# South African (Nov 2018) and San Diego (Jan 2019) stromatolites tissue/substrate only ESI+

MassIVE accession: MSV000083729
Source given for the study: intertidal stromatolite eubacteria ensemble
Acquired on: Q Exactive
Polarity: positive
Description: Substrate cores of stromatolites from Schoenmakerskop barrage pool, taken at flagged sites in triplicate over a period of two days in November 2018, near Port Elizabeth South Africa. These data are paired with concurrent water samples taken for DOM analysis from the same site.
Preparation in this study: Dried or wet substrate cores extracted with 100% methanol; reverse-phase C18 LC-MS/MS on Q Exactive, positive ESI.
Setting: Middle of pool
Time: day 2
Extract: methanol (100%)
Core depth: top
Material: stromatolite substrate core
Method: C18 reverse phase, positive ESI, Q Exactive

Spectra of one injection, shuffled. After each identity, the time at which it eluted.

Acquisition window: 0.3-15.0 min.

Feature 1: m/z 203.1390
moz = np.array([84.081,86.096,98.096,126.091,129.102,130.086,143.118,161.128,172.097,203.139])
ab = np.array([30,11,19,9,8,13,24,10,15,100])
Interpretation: Composition C9H19N2O3+; not identified further. Likely class: Carboxylic acids and derivatives. Confidence 1.00. It comes off at 0.38 min.
Peak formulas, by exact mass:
  84.081: C5H10N+
  86.096: C5H12N+
  98.096: C6H12N+
  126.091: C7H12NO+ (loss of C2H7NO2)
  129.102: C6H13N2O+ (loss of C3H6O2)
  130.086: C6H12NO2+ (loss of C3H7NO)
  143.118: C7H15N2O+ (loss of C2H4O2)
  161.128: C7H17N2O2+ (loss of C2H2O)
  172.097: C8H14NO3+ (loss of CH5N)
  203.139: precursor

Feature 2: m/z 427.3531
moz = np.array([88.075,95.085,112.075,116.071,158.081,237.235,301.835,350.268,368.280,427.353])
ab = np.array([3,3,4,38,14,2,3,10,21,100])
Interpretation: Composition C24H47N2O4+; not identified further. Confidence 0.99. It comes off at 4.15 min.
Peak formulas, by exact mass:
  88.075: C4H10NO+
  95.085: C7H11+
  112.075: C6H10NO+
  116.071: C5H10NO2+
  158.081: C7H12NO3+
  350.268: C21H36NO3+ (loss of C3H11NO)
  368.280: C21H38NO4+ (loss of C3H9N)
  427.353: precursor

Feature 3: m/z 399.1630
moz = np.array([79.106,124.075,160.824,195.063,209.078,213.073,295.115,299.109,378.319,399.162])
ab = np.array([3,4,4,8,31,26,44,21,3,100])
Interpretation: C17H28NaO9+; most likely C17H28O9 as [M+Na]+. No structure assigned. Likely class: Carboxylic acids and derivatives. Confidence 0.99. It comes off at 3.66 min.
Chance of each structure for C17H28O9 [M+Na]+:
  20% COC(=O)CC(C)OC(=O)CC(C)OC(=O)CC(C)OC(=O)CC(C)O (in silico)
  80% not listed
Peak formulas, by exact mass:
  195.063: C8H12NaO4+
  209.078: C9H14NaO4+
  213.073: C8H14NaO5+
  295.115: C13H20NaO6+
  299.109: C12H20NaO7+
  399.162: precursor

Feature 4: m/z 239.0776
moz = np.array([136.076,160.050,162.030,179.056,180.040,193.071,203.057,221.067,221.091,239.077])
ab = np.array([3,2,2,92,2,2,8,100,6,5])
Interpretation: C9H11N4O4+; most likely C9H10N4O4 as [M+H]+. No structure assigned. Confidence 0.97. It comes off at 0.41 min.
Chance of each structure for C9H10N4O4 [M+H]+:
  7% 6-[(1S,2R)-1,2-dihydroxypropyl]-1H-pteridine-2,4-dione, CC(O)C(O)c1cnc2[nH]c(=O)[nH]c(=O)c2n1
  4% O=c1[nH]c(C2OCC(O)C2O)nc2nc[nH]c12
  89% not listed
Peak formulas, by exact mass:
  179.056: C7H7N4O2+ (loss of C2H4O2)
  203.057: C9H7N4O2+ (loss of 2 H2O)
  221.067: C9H9N4O3+ (loss of H2O)
  239.077: precursor

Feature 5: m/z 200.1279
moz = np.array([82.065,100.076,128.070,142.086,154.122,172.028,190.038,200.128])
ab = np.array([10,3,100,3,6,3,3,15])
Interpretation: Composition C10H18NO3+; not identified further. Likely class: Carboxylic acids and derivatives. Confidence 1.00. It comes off at 0.41 min.
Peak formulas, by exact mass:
  82.065: C5H8N+
  128.070: C6H10NO2+ (loss of C4H8O)
  154.122: C9H16NO+ (loss of CH2O2)
  200.128: precursor

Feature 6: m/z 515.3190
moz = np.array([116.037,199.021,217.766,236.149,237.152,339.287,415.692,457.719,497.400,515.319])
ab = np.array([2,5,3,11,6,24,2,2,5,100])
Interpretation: C25H48NaO9+; most likely C25H48O9 as [M+Na]+. No structure assigned. Likely class: Organooxygen compounds. Confidence 0.96. It comes off at 5.74 min.
Chance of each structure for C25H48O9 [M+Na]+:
  11% Kribelloside D, CC(C)CCCCCCCCCCCCCOCC(O)COC1OC(C(=O)O)C(O)C(O)C1O
  3% CCCCCCCCCCCCCCCCOCC(O)COC1OC(C(=O)O)C(O)C(O)C1O (in silico)
  86% not listed
Peak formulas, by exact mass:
  199.021: C6H8NaO6+
  339.287: C19H40NaO3+
  515.319: precursor

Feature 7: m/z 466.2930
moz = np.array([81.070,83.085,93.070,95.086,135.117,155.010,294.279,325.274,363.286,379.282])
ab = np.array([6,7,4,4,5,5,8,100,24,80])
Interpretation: [M+H]+ of LPE 17:1, C22H44NO7P (rule-based lipid annotation). It comes off at 4.78 min.
Peak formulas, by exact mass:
  81.070: C6H9+
  83.085: C6H11+
  93.070: C7H9+
  95.086: C7H11+
  135.117: C10H15+
  155.010: C3H8O5P+
  294.279: C19H36NO+
  325.274: C20H37O3+

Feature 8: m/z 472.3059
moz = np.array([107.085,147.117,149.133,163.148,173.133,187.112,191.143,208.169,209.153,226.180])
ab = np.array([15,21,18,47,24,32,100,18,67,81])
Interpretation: Best ion formula, uncertain: C28H42NO5+. Confidence 0.78. It comes off at 4.35 min.
Peak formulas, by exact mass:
  107.085: C8H11+
  147.117: C11H15+
  149.133: C11H17+
  163.148: C12H19+
  173.133: C13H17+
  187.112: C13H15O+
  191.143: C13H19O+
  208.169: C13H22NO+
  209.153: C13H21O2+
  226.180: C13H24NO2+

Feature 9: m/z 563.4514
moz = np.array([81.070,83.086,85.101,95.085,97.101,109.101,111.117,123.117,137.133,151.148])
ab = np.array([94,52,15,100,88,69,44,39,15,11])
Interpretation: C31H63O8+; most likely C31H62O8 as [M+H]+. No structure assigned. Confidence 0.96. It comes off at 7.91 min.
Chance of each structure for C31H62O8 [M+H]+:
  12% CC(O)CCCCCCCCCCCCCCCCCCCCC(O)CCOC1OC(CO)C(O)C(O)C1O (in silico)
  88% not listed
Peak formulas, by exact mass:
  81.070: C6H9+
  83.086: C6H11+
  85.101: C6H13+
  95.085: C7H11+
  97.101: C7H13+
  109.101: C8H13+
  111.117: C8H15+
  123.117: C9H15+
  137.133: C10H17+
  151.148: C11H19+

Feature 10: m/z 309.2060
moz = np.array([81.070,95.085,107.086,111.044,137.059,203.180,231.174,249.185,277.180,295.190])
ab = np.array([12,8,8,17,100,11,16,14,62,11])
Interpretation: Composition C18H29O4+; not identified further. Confidence 0.98. It comes off at 4.74 min.
Peak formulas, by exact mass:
  81.070: C6H9+
  95.085: C7H11+
  107.086: C8H11+
  111.044: C6H7O2+
  137.059: C8H9O2+
  203.180: C15H23+
  231.174: C16H23O+ (loss of C2H6O3)
  249.185: C16H25O2+ (loss of C2H4O2)
  277.180: C17H25O3+ (loss of CH4O)
  295.190: C17H27O4+ (loss of CH2)

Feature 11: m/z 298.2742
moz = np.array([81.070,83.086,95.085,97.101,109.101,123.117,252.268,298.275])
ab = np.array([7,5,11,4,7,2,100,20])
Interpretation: C18H36NO2+; most likely C18H35NO2 as [M+H]+. No structure assigned. Confidence 0.94. It comes off at 4.62 min.
Chance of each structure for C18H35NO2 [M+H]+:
  41% 2-aminooctadec-9-enoic acid, CCCCCCCCC=CCCCCCCC(N)C(=O)O
  6% 6-dodecylpiperidine-2-carboxylic acid, CCCCCCCCCCCCC1CCCC(C(=O)O)N1
  53% not listed
Peak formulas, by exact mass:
  81.070: C6H9+
  83.086: C6H11+
  95.085: C7H11+
  109.101: C8H13+
  252.268: C17H34N+ (loss of CH2O2)
  298.275: precursor

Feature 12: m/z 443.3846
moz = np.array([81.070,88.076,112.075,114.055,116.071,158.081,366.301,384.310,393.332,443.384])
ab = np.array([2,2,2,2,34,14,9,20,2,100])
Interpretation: Best formula C25H50N2O4 as [M+H]+; not identified further. It comes off at 4.57 min.
Peak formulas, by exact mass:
  81.070: C6H9+
  88.076: C4H10NO+
  112.075: C6H10NO+
  114.055: C5H8NO2+
  116.071: C5H10NO2+
  158.081: C7H12NO3+
  366.301: C22H40NO3+ (loss of C3H11NO)
  384.310: C22H42NO4+ (loss of C3H9N)
  443.384: precursor

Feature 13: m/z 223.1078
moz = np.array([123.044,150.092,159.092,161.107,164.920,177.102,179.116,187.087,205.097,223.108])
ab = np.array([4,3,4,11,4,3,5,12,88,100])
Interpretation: C11H15N2O3+; most likely C11H14N2O3 as [M+H]+. No structure assigned. Confidence 0.77. It comes off at 0.39 min.
Peak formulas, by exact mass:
  123.044: C7H7O2+
  159.092: C10H11N2+ (loss of CH2O2 + H2O)
  161.107: C10H13N2+ (loss of CH2O3)
  187.087: C11H11N2O+ (loss of 2 H2O)
  205.097: C11H13N2O2+ (loss of H2O)
  223.108: precursor

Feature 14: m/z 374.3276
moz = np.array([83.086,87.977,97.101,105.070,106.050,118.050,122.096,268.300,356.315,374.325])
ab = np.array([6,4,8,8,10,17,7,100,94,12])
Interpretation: C21H44NO4+; most likely C21H43NO4 as [M+H]+. No structure assigned. Confidence 0.98. It comes off at 5.90 min.
Peak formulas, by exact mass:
  83.086: C6H11+
  97.101: C7H13+
  105.070: C8H9+
  106.050: C3H8NO3+
  118.050: C4H8NO3+
  122.096: C8H12N+
  268.300: C18H38N+
  356.315: C21H42NO3+ (loss of H2O)
  374.325: precursor

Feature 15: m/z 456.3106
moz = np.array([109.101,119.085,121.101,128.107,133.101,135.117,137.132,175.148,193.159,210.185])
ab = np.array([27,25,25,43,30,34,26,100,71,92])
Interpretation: C28H42NO4+ fits the precursor and fragments; [M+H]+ of C28H41NO4. Structure not assigned. It comes off at 5.63 min.
Peak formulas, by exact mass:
  109.101: C8H13+
  119.085: C9H11+
  121.101: C9H13+
  128.107: C7H14NO+
  133.101: C10H13+
  135.117: C10H15+
  137.132: C10H17+
  175.148: C13H19+
  193.159: C13H21O+
  210.185: C13H24NO+

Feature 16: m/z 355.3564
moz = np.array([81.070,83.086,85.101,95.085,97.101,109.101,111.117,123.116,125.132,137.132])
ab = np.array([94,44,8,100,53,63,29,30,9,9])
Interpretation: Composition C23H47O2+; not identified further. Confidence 0.91. It comes off at 7.37 min.
Peak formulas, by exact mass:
  81.070: C6H9+
  83.086: C6H11+
  85.101: C6H13+
  95.085: C7H11+
  97.101: C7H13+
  109.101: C8H13+
  111.117: C8H15+
  123.116: C9H15+
  125.132: C9H17+
  137.132: C10H17+

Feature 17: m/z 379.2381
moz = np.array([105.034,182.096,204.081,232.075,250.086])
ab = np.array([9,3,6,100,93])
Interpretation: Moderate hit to Octocrylene, CCCCC(CC)COC(=O)C(C#N)=C(c1ccccc1)c1ccccc1; C24H27NO2 as [M+NH4]+. The formula is firmer than the structure. (Benzene and substituted derivatives). It comes off at 6.97 min.
Peak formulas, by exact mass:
  105.034: C7H5O+
  204.081: C15H10N+
  250.086: C16H12NO2+

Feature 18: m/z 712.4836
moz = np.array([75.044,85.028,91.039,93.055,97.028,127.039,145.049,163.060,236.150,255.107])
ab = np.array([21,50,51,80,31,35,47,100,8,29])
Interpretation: C35H70NO13+; most likely C35H66O13 as [M+NH4]+. No structure assigned. Confidence 0.99. It comes off at 5.47 min.
Peak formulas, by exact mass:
  75.044: C3H7O2+
  85.028: C4H5O2+
  91.039: C3H7O3+
  93.055: C3H9O3+
  97.028: C5H5O2+
  127.039: C6H7O3+
  145.049: C6H9O4+
  163.060: C6H11O5+
  236.150: C10H22NO5+
  255.107: C9H19O8+

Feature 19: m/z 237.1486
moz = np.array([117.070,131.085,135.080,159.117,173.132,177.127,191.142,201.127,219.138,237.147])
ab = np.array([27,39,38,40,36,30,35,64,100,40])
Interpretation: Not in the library, but it fragments like 8-[3-oxo-2-[(E)-pent-2-enyl]cyclopenten-1-yl]octanoic acid (CCC=CCC1=C(CCCCCCCC(=O)O)CCC1=O) offset by -56.0626 = -C4H8. 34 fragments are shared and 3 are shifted. Likely C14H20O3, observed as [M+H]+. The formula is firmer than the structure. It comes off at 2.92 min.
Peak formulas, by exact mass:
  117.070: C9H9+
  131.085: C10H11+
  135.080: C9H11O+
  159.117: C12H15+ (loss of C2H6O3)
  173.132: C13H17+ (loss of CH2O2 + H2O)
  177.127: C12H17O+ (loss of C2H4O2)
  191.142: C13H19O+ (loss of CH2O2)
  201.127: C14H17O+ (loss of 2 H2O)
  219.138: C14H19O2+ (loss of H2O)
  237.147: precursor
